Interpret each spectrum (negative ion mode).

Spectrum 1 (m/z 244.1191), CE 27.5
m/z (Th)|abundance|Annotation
58.0297|3|
70.0298|4|
71.0139|16|C3H3O2-
74.0247|12|C2H4NO2-
88.0405|53|C3H6NO2-
96.9933|5|C4HO3-
98.0248|3|
114.0197|3|
115.0038|27|C4H3O4-
116.0355|2|
116.0510|5|C8H6N-
128.1083|100|C7H14NO-
129.0923|30|C7H13O2-
132.0302|2|
154.1241|2|
182.1175|5|
200.1291|33|C10H18NO3-
201.1331|2|
203.0827|11|
226.1087|7|C11H16NO4-
244.1190|75|precursor
-> The ion is C11H18NO5-. Class: Carboxylic acids and derivatives.

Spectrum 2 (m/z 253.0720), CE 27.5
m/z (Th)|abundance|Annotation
59.0138|41|C2H3O2-
65.0395|2|
71.0138|2|
85.0292|1|
91.0188|4|
96.9598|3|
109.0295|16|C6H5O2-
119.0138|5|
121.0297|58|C7H5O2-
122.0326|2|
133.0292|3|C8H5O2-
137.0244|28|C7H5O3-
148.0169|8|
161.0455|4|C6H9O5-
163.0038|40|
173.0606|2|
181.0144|51|C8H5O5-
182.0172|1|
191.0711|2|
193.0724|7|
229.0467|1|
253.0716|100|precursor
-> Likely formula C12H14O6 ([M-H]-, ion C12H13O6-). Class: Benzene and substituted derivatives.

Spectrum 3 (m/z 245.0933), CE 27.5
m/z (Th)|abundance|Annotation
58.0298|24|C2H4NO-
70.0298|16|C3H4NO-
72.0092|4|C2H2NO2-
72.0457|4|C3H6NO-
74.0248|100|C2H4NO2- glycinate
98.0249|24|C4H4NO2-
116.0356|32|C4H6NO3- (*C(NC(C)=O)C(=O)O)
116.0507|33|C8H6N- (*c1c[nH]c2ccccc12)
130.0664|5|C9H8N- (*Cc1c[nH]c2ccccc12)
142.0664|9|C10H8N-
159.0932|7|C10H11N2-
186.0567|2|C11H8NO2- (*C(Cc1c[nH]c2ccccc12)C(=O)O)
201.1031|10|C12H13N2O-
203.0827|93|C11H11N2O2-
204.0864|3|
245.0932|88|precursor
-> [M-H]-, C13H14N2O3, CC(=O)NC(Cc1c[nH]c2ccccc12)C(=O)O, N-Acetyltryptophan [level 2]. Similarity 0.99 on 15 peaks.

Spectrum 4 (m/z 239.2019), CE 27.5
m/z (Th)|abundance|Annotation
57.0345|1|C3H5O-
59.0139|6|C2H3O2-
65.0034|1|C4HO-
71.0138|1|C3H3O2-
95.0135|1|
123.0086|1|
179.0561|1|
195.1396|1|C12H19O2-
207.0412|1|
223.0285|1|
239.2018|100|precursor
-> Likely formula C15H28O2 ([M-H]-, ion C15H27O2-).

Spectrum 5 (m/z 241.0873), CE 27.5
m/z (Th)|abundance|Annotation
68.9983|2|
81.0345|3|C5H5O-
91.0190|5|
108.0220|2|
122.0375|24|C7H6O2-•
123.0089|1|
125.0246|2|C6H5O3-
136.0169|1|
137.0245|3|C7H5O3-
150.0325|4|
153.0195|1|
165.0194|1|
169.0658|3|C12H9O-
169.1024|2|C13H13-
171.0818|9|C12H11O-
182.0224|3|
213.0923|54|C14H13O2-
214.0954|3|
225.0557|1|
239.0717|6|
241.0872|100|precursor
-> The ion is C15H13O3-.

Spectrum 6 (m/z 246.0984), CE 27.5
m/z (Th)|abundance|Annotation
66.0348|2|
71.0138|25|C3H3O2-
74.0248|100|C2H4NO2-
75.0086|5|C2H3O3-
88.0405|69|C3H6NO2-
96.9933|3|
110.0252|3|
115.0039|50|C4H3O4-
130.0875|76|C6H12NO2-
131.0716|68|C6H11O3-
132.0300|4|
132.0742|3|
202.1087|67|C9H16NO4-
228.0875|7|C10H14NO5-
246.0984|96|precursor
-> The ion is C10H16NO6-. Class: Carboxylic acids and derivatives.

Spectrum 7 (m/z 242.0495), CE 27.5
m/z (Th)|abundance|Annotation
110.0196|18|C6H6S-•
111.0279|2|
154.0697|100|C8H12NS-
155.0729|3|
198.0596|24|C9H12NO2S-
242.0491|9|precursor
-> Likely formula C10H13NO4S ([M-H]-, ion C10H12NO4S-).

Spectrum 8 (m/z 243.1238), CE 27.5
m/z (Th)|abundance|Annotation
71.0502|4|C4H7O-
97.0295|5|C5H5O2-
97.0660|2|C6H9O-
99.0089|25|C4H3O3- (*C(=O)CCC(=O)O)
110.0375|2|
114.0928|2|
125.0973|7|C8H13O-
155.1443|3|C10H19O-
163.1132|10|C11H15O-
181.1234|27|C11H17O2-
199.1341|25|C11H19O3-
207.1027|54|C12H15O3-
208.1070|2|
225.1134|100|C12H17O4-
226.1163|4|
243.1239|99|precursor
-> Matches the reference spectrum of 4-Oxododecanedioic acid. Formula C12H20O5, ion [M-H]-, structure O=C(O)CCCCCCCC(=O)CCC(=O)O. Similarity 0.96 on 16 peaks.

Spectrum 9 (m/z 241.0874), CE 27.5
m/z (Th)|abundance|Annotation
106.0424|4|
108.0218|4|
121.0297|45|C7H5O2-
122.0371|2|
137.0245|4|
197.0974|100|C14H13O-
197.1548|2|
198.1008|5|
213.0926|4|C14H13O2-
241.0873|62|precursor
-> The ion is C15H13O3-.

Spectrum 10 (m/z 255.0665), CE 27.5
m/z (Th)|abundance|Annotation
63.0241|6|C5H3-
65.0033|7|C4HO-
68.9982|1|C3HO2-
83.0139|8|C4H3O2-
107.0141|8|
108.0218|1|C6H4O2-•
123.0088|1|
136.0167|1|
141.0710|1|C11H9-
145.0660|7|
151.0038|11|
164.0120|2|
169.0661|3|C12H9O-
171.0454|6|C11H7O2-
172.0534|2|C11H8O2-•
183.0817|1|C13H11O-
185.0609|2|C12H9O2-
187.0767|3|
211.0762|3|C14H11O2-
213.0559|10|C13H9O3-
227.0715|1|C14H11O3-
255.0664|100|precursor
-> Putatively Pinocembrin (C15H12O4, [M-H]-): O=C1CC(c2ccccc2)Oc2cc(O)cc(O)c21.

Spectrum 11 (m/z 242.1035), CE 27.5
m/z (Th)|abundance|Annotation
71.0139|7|C3H3O2-
88.0405|100|C3H6NO2-
114.0198|8|C4H4NO3-
115.0039|15|C4H3O4-
127.0767|9|C7H11O2-
132.0304|69|C4H6NO4-
198.1137|4|C10H16NO3-
242.1035|28|precursor
-> Likely formula C11H17NO5 ([M-H]-, ion C11H16NO5-).
Structure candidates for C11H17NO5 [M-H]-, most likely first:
CCCC=CCC(=O)NC(CC(=O)O)C(=O)O (in silico) 15%
not listed 85%

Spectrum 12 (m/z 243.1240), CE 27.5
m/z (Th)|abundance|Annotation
59.0138|3|C2H3O2- acetate or sugar cross-ring ion
71.0503|4|C4H7O-
88.0404|4|
96.9936|4|
97.0296|7|C5H5O2-
97.0658|4|C6H9O-
99.0089|26|C4H3O3- (*C(=O)CCC(=O)O)
110.0370|2|
111.0088|2|
114.0924|7|
123.0820|2|C8H11O-
125.0973|7|C8H13O-
145.0295|3|
155.1443|3|C10H19O-
163.1129|10|C11H15O-
181.1238|30|C11H17O2-
199.1339|24|C11H19O3-
207.1030|52|C12H15O3-
208.1063|3|
225.1135|100|C12H17O4-
226.1168|7|
243.1241|83|precursor
-> C12H20O5, seen as [M-H]-. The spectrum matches 4-Oxododecanedioic acid, O=C(O)CCCCCCCC(=O)CCC(=O)O (MSI level 2). Lipid shorthand: FA 12:2;O3. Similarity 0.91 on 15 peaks.

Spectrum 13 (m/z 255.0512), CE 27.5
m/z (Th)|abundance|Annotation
58.0060|5|
72.9931|46|C2HO3-
87.0089|11|C3H3O3-
93.0347|11|C6H5O- (*c1ccc(O)cc1)
99.0088|3|C4H3O3-
106.0423|3|
107.0505|11|C7H7O- (*Cc1ccc(O)cc1)
119.0500|3|C8H7O-
121.0296|5|C7H5O2-
123.0454|52|
131.0502|3|C9H7O-
133.0298|8|C8H5O2-
135.0452|3|C8H7O2-
147.0453|4|C9H7O2-
149.0608|21|C9H9O2-
163.0398|3|C9H7O3-
165.0558|96|C9H9O3-
166.0591|3|
179.0352|25|C9H7O4- (*C(O)(Cc1ccc(O)cc1)C(=O)O)
193.0508|27|C10H9O4-
195.0301|10|
255.0512|100|precursor
-> Neutral formula C11H12O7 ([M-H]-); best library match Piscidic Acid, SMILES O=C(O)C(O)C(O)(Cc1ccc(O)cc1)C(=O)O. Regioisomers cannot be ruled out by MS2.

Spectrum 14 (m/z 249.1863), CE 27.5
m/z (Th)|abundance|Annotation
59.0140|5|C2H3O2-
61.9882|2|
68.9957|4|
73.0295|1|
80.9654|1|
87.0083|1|
112.9857|5|
121.0296|2|C7H5O2-
122.0376|1|
147.0451|1|
154.9736|3|
161.0242|1|
189.1284|1|
204.0426|1|
205.1599|35|C14H21O-
205.1949|1|
206.1628|2|
219.0293|1|
231.1753|2|C16H23O-
244.9958|1|
247.1704|1|
249.1858|100|precursor
-> Likely formula C16H26O2 ([M-H]-, ion C16H25O2-).

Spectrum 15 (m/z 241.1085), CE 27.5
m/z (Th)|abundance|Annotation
69.0345|3|
71.0503|5|C4H7O-
125.0973|2|
153.1286|3|
161.0612|5|C10H9O2-
179.1077|7|C11H15O2-
197.0613|4|
197.1185|100|C11H17O3-
198.1219|4|
223.0973|3|
241.1084|70|precursor
-> The ion is C12H17O5-.

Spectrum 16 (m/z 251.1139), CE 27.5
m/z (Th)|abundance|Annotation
55.0189|10|C3H3O-
57.0345|6|C3H5O-
58.0060|3|
59.0139|79|C2H3O2-
71.0139|100|C3H3O2-
72.9931|5|C2HO3-
73.0295|36|C3H5O2-
75.0088|3|C2H3O3-
83.0139|17|C4H3O2-
85.0296|47|C4H5O2-
87.0089|5|C3H3O3-
89.0245|21|C3H5O3-
95.0139|9|C5H3O2-
99.0090|12|C4H3O3-
101.0245|85|C4H5O3-
113.0246|42|C5H5O3-
119.0350|7|
133.0510|7|C5H9O4-
143.0351|4|
159.0300|10|
161.0457|45|C6H9O5-
251.1139|31|precursor
-> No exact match. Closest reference: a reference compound, CCCCCOC1(CO)OCC(O)C(O)C1O ([M-H]- 249.1344), shifted by +1.9793 (+O -CH2). Likely C10H20O7, observed as [M-H]-. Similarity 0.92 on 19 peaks.

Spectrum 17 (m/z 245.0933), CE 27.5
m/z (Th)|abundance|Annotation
58.0298|13|C2H4NO-
70.0299|16|C3H4NO-
72.0092|2|C2H2NO2-
72.0454|4|C3H6NO-
74.0248|78|C2H4NO2- glycinate
98.0248|15|C4H4NO2-
116.0355|31|C4H6NO3- (*C(NC(C)=O)C(=O)O)
116.0506|23|C8H6N- (*c1c[nH]c2ccccc12)
130.0661|3|C9H8N- (*Cc1c[nH]c2ccccc12)
142.0666|6|C10H8N-
159.0928|4|C10H11N2-
183.0937|2|C12H11N2-
201.1039|9|C12H13N2O-
203.0828|91|C11H11N2O2-
204.0864|2|
245.0932|100|precursor
-> Level 2: N-Acetyltryptophan | C13H14N2O3 | [M-H]- | c1cccc2c(CC(NC(C)=O)C(=O)O)c[nH]c12. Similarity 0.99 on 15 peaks.

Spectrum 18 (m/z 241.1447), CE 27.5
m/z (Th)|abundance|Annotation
57.0345|14|C3H5O-
81.0346|4|
95.0503|4|C6H7O-
97.0297|4|C5H5O2-
97.0659|4|
109.0660|7|C7H9O-
111.0453|4|
123.0817|7|C8H11O-
124.0531|28|C7H8O2-•
136.0532|10|
137.0973|4|
139.0766|100|C8H11O2-
149.0973|16|C10H13O-
151.0766|36|C9H11O2-
161.0973|7|C11H13O-
169.0870|4|
177.0925|5|C11H13O2-
179.1079|27|C11H15O2-
193.1234|12|C12H17O2-
205.1236|4|
223.1341|21|C13H19O3-
241.1446|63|precursor
-> Likely formula C13H22O4 ([M-H]-, ion C13H21O4-).

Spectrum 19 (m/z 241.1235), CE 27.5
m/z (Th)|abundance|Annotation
107.0504|29|C7H7O-
135.0454|61|C8H7O2-
136.0487|2|
225.0922|8|C15H13O2-
226.1000|56|C15H14O2-•
227.1036|3|
241.1235|100|precursor
-> Likely formula C16H18O2 ([M-H]-, ion C16H17O2-).
Structure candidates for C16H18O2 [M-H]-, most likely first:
3-methoxy-2-methyl-5-(2-phenylethyl)phenol, COc1cc(CCc2ccccc2)cc(O)c1C (in silico) 21%
not listed 79%

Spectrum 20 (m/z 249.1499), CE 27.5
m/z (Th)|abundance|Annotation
57.0345|4|C3H5O-
59.0138|9|C2H3O2-
69.0347|23|C4H5O-
83.0504|4|C5H7O-
85.0294|3|C4H5O2-
95.0502|3|C6H7O-
97.0663|4|C6H9O-
121.0295|5|C7H5O2-
122.0375|13|C7H6O2-•
135.0813|3|C9H11O-
151.1129|4|C10H15O-
173.0970|3|C12H13O-
179.1073|4|C11H15O2-
187.1486|3|C14H19-
193.1236|4|C12H17O2-
204.0437|8|
205.1238|5|C13H17O2-
205.1593|12|C14H21O-
219.0663|6|
221.1547|14|C14H21O2-
231.1394|23|C15H19O2-
249.1498|100|precursor
-> Likely formula C15H22O3 ([M-H]-, ion C15H21O3-). Class: Fatty Acyls.

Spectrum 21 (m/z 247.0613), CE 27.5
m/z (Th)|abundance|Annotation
79.0554|5|C6H7-
107.0504|28|C7H7O-
131.0870|2|
157.0658|6|C11H9O-
159.0452|5|C10H7O2-
160.0528|3|
175.0765|100|C11H11O2-
176.0800|4|
201.0556|3|
203.0716|31|C12H11O3-
247.0612|16|precursor
-> Likely formula C13H12O5 ([M-H]-, ion C13H11O5-).
Structure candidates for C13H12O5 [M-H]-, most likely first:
CC1(C)C=Cc2c(ccc(C(=O)C(=O)O)c2O)O1 (in silico) 13%
Salfredin B aldehyde, CC1(C)C=Cc2c(cc(C=O)c(C(=O)O)c2O)O1 7%
Salfredin B aldehyde hemiacetal, CC1(C)C=Cc2c(cc3c(c2O)C(=O)OC3O)O1 6%
CC1(C)C=Cc2cc(C(=O)C(=O)O)c(O)cc2O1 (in silico) 4%
not listed 70%

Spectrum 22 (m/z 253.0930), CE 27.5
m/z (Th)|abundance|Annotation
59.0139|100|C2H3O2-
70.8790|2|
71.0139|5|C3H3O2-
71.8846|2|
73.0295|5|C3H5O2-
87.0089|6|C3H3O3-
101.0245|5|C4H5O3-
161.0455|6|C6H9O5-
193.0716|16|C7H13O6-
241.1541|2|
253.0936|3|precursor
-> The ion is C9H17O8-.

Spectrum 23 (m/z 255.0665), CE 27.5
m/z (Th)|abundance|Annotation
63.0240|5|C5H3-
65.0033|6|C4HO-
68.9983|1|C3HO2-
83.0139|6|C4H3O2-
107.0141|9|
108.0217|1|
125.0244|1|C6H5O3-
136.0167|1|
141.0714|1|C11H9-
145.0661|6|
151.0037|11|
164.0114|2|
169.0660|3|C12H9O-
171.0453|7|C11H7O2-
172.0531|2|C11H8O2-•
185.0606|2|C12H9O2-
187.0774|2|
211.0767|4|C14H11O2-
213.0559|10|C13H9O3-
214.0595|1|
227.0707|1|C14H11O3-
255.0664|100|precursor
-> [M-H]-, C15H12O4, O=C1CC(c2ccccc2)Oc2cc(O)cc(O)c21, Pinocembrin [level 2] Stereochemistry is not determined. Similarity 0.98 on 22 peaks.

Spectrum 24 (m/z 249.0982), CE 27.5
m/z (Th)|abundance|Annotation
59.0139|40|C2H3O2-
71.0139|6|C3H3O2-
73.0296|8|C3H5O2-
85.0296|4|C4H5O2-
101.0245|4|C4H5O3-
103.0401|2|
110.0614|3|
113.0248|3|
117.0559|100|C5H9O3-
118.0591|2|
204.0433|2|
249.0979|3|precursor
-> Likely formula C10H18O7 ([M-H]-, ion C10H17O7-).

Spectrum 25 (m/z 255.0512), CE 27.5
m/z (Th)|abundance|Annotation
58.0060|5|
59.0137|3|C2H3O2- acetate or sugar cross-ring ion
72.9932|50|C2HO3-
75.0086|3|C2H3O3-
87.0088|13|C3H3O3-
93.0347|9|C6H5O- (*c1ccc(O)cc1)
107.0503|18|C7H7O- (*Cc1ccc(O)cc1)
119.0505|4|C8H7O-
121.0297|3|C7H5O2-
123.0454|61|C7H7O2-
131.0505|3|C9H7O-
133.0297|10|C8H5O2-
135.0454|5|C8H7O2-
147.0458|5|C9H7O2-
149.0610|24|C9H9O2-
163.0401|3|C9H7O3-
165.0559|100|C9H9O3-
175.0400|3|C10H7O3-
179.0352|24|C9H7O4- (*C(O)(Cc1ccc(O)cc1)C(=O)O)
193.0507|30|C10H9O4-
195.0299|12|
255.0513|100|precursor
-> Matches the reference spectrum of Piscidic Acid. Formula C11H12O7, ion [M-H]-, structure O=C(O)C(O)C(O)(Cc1ccc(O)cc1)C(=O)O.

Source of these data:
Species named by the depositors: Amorpha fruticosa
MS platform: Q Exactive
Data set: Reference metabolome of Amorpha fruticosa, several tissues, redundant spectra removed
